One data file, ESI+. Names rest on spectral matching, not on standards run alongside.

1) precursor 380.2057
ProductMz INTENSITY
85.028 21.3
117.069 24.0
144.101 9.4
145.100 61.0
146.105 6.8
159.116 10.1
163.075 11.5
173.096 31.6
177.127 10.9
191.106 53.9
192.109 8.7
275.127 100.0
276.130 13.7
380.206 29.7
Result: The ion is C20H30NO6+. Likely class: Fatty Acyls. Elutes at 3.5 min.
Peak formulas, by exact mass: 85.028 C4H5O2+ | 117.069 C9H9+ | 144.101 C7H14NO2+ | 145.100 C11H13+ | 159.116 C12H15+ | 163.075 C10H11O2+ | 173.096 C12H13O+ | 177.127 C12H17O+ | 191.106 C12H15O2+ (loss of C8H15NO4) | 275.127 C16H19O4+ (loss of C4H11NO2) | 380.206 precursor

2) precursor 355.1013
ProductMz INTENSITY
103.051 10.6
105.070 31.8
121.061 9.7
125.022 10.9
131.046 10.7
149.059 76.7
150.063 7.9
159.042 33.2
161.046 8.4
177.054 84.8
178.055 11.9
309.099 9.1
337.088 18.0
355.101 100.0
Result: The ion is C16H19O9+. Elutes at 2.7 min.
Peak formulas, by exact mass: 105.070 C8H9+ | 149.059 C9H9O2+ | 177.054 C10H9O3+ (loss of C6H10O6) | 355.101 precursor

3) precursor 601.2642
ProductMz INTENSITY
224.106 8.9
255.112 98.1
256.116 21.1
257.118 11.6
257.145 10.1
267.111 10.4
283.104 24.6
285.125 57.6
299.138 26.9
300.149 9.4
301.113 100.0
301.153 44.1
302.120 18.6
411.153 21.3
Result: Ion C33H37N4O7+, likely [M+H]+ of C33H36N4O7; structure open. Likely class: Tetrapyrroles and derivatives. Elutes at 3.8 min.
Peak formulas, by exact mass: 224.106 C15H14NO+ | 255.112 C15H15N2O2+ | 257.145 C7H21N4O6+ | 267.111 C16H15N2O2+ | 299.138 C17H19N2O3+ | 300.149 C20H18N3+ | 301.113 C11H17N4O6+ | 301.153 C17H21N2O3+ | 302.120 C11H18N4O6+• | 411.153 C22H23N2O6+ (loss of C11H14N2O)

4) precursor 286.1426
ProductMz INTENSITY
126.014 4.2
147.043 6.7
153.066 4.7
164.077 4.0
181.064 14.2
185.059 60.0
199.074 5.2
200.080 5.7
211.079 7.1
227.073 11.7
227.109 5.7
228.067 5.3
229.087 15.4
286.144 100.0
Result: The ion is C17H20NO3+. Elutes at 0.6 min.
Peak formulas, by exact mass: 147.043 C9H7O2+ (loss of C8H13NO) | 181.064 C13H9O+ (loss of C4H11NO2) | 185.059 C12H9O2+ (loss of C5H11NO) | 199.074 C13H11O2+ (loss of C4H9NO) | 286.144 precursor

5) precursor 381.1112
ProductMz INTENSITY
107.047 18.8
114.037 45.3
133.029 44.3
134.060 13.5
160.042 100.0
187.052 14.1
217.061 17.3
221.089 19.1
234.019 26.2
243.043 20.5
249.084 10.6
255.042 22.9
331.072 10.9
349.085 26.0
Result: Ion C17H21N2O6S+, likely [M+H]+ of C17H20N2O6S; structure open. Elutes at 2.4 min.
Peak formulas, by exact mass: 114.037 C5H8NS+ | 133.029 C8H5O2+ | 134.060 C8H8NO+ | 160.042 C6H10NO2S+ | 187.052 C7H11N2O2S+ (loss of C10H10O4) | 234.019 C8H10O6S+• | 243.043 C9H11N2O4S+ (loss of C8H10O2) | 255.042 C10H11N2O4S+ (loss of C7H10O2) | 331.072 C16H15N2O4S+ (loss of CH6O2) | 349.085 C16H17N2O5S+ (loss of CH4O)
Structure candidates for C17H20N2O6S [M+H]+, most likely first: COC1(NC(=O)COc2ccccc2)C(=O)N2C(C(=O)O)C(C)(C)SC21 0.13 | not listed 0.87

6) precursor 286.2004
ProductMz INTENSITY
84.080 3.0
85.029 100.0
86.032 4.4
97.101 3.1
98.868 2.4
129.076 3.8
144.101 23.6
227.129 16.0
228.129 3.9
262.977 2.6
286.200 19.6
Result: The ion is C15H28NO4+. Likely class: Fatty Acyls. Elutes at 3.6 min.
Peak formulas, by exact mass: 85.029 C4H5O2+ | 144.101 C7H14NO2+ (loss of C8H14O2) | 286.200 precursor

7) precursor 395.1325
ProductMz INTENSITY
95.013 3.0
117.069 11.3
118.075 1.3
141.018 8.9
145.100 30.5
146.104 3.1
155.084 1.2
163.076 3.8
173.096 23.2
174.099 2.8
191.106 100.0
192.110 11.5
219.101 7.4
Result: The ion is C19H23O9+. Elutes at 3.5 min.
Peak formulas, by exact mass: 117.069 C9H9+ | 141.018 C6H5O4+ | 145.100 C11H13+ | 173.096 C12H13O+ | 191.106 C12H15O2+ | 219.101 C13H15O3+ (loss of C6H8O6)
Structure candidates for C19H24O10 [M+H-H2O]+, most likely first: CC(Cc1ccc(C(C)C(=O)OC2OC(C(=O)O)C(O)C(O)C2O)cc1)C(=O)O 0.30 | not listed 0.70

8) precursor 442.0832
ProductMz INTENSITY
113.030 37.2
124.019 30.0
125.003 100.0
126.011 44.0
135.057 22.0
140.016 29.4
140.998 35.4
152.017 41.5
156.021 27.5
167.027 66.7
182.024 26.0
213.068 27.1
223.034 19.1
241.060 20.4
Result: Ion C16H20N5O6S2+, likely [M+H]+ of C16H19N5O6S2; structure open. Elutes at 3.0 min.
Peak formulas, by exact mass: 125.003 C4H3N3S+• | 126.011 C4H4N3S+ | 140.016 C6H6NOS+ | 140.998 C4H3N3OS+• | 152.017 C7H6NOS+ | 167.027 C7H7N2OS+ | 213.068 C9H13N2O2S+

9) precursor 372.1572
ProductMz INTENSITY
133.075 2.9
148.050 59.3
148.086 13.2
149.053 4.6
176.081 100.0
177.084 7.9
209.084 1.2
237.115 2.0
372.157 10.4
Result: Putatively Trazodone (C19H22ClN5O, [M+H]+): O=c1n(CCCN2CCN(c3cccc(Cl)c3)CC2)nc2ccccn12. (Organoheterocyclic compounds / Diazinanes). Elutes at 3.8 min.
Peak formulas, by exact mass: 133.075 C8H9N2+ | 148.050 C7H6N3O+ | 148.086 C8H10N3+ | 176.081 C9H10N3O+ (loss of C10H13ClN2) | 209.084 C11H14ClN2+ (loss of C8H9N3O) | 237.115 C13H18ClN2+ (loss of C6H5N3O) | 372.157 precursor

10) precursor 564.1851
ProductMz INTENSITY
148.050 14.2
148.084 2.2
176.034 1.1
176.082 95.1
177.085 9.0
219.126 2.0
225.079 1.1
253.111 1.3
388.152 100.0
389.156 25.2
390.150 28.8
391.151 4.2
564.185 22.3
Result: Ion C25H31ClN5O8+, likely [M+H]+ of C25H30ClN5O8; structure open. Likely class: Diazinanes. Elutes at 2.4 min.
Peak formulas, by exact mass: 148.050 C7H6N3O+ | 176.082 C9H10N3O+ | 388.152 C19H23ClN5O2+ (loss of C6H8O6) | 564.185 precursor
Structure candidates for C25H30ClN5O8 [M+H]+, most likely first: O=C(O)C1OC(Oc2ccc(N3CCN(CCCn4nc5ccccn5c4=O)CC3)cc2Cl)C(O)C(O)C1O (in silico) 0.21 | not listed 0.79

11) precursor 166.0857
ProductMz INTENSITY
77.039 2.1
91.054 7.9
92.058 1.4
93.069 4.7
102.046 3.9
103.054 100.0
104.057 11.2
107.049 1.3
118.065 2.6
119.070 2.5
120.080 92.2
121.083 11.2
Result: The ion is C9H12NO2+. Elutes at 0.5 min.
Peak formulas, by exact mass: 91.054 C7H7+ (loss of C2H5NO2) | 93.069 C7H9+ (loss of C2H3NO2) | 103.054 C8H7+ (loss of CH5NO2) | 120.080 C8H10N+ (loss of CH2O2)

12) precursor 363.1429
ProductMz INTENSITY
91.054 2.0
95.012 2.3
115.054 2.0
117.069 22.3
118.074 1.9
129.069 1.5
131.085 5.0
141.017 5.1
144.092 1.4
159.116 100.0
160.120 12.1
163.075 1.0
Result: The ion is C19H23O7+. Elutes at 3.4 min.
Peak formulas, by exact mass: 117.069 C9H9+ | 131.085 C10H11+ | 141.017 C6H5O4+ | 159.116 C12H15+

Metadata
Sample origin: Homo sapiens
Mass spectrometer: maXis
Sample: material: plasma
Study: S aureus infection biomarkers
Repository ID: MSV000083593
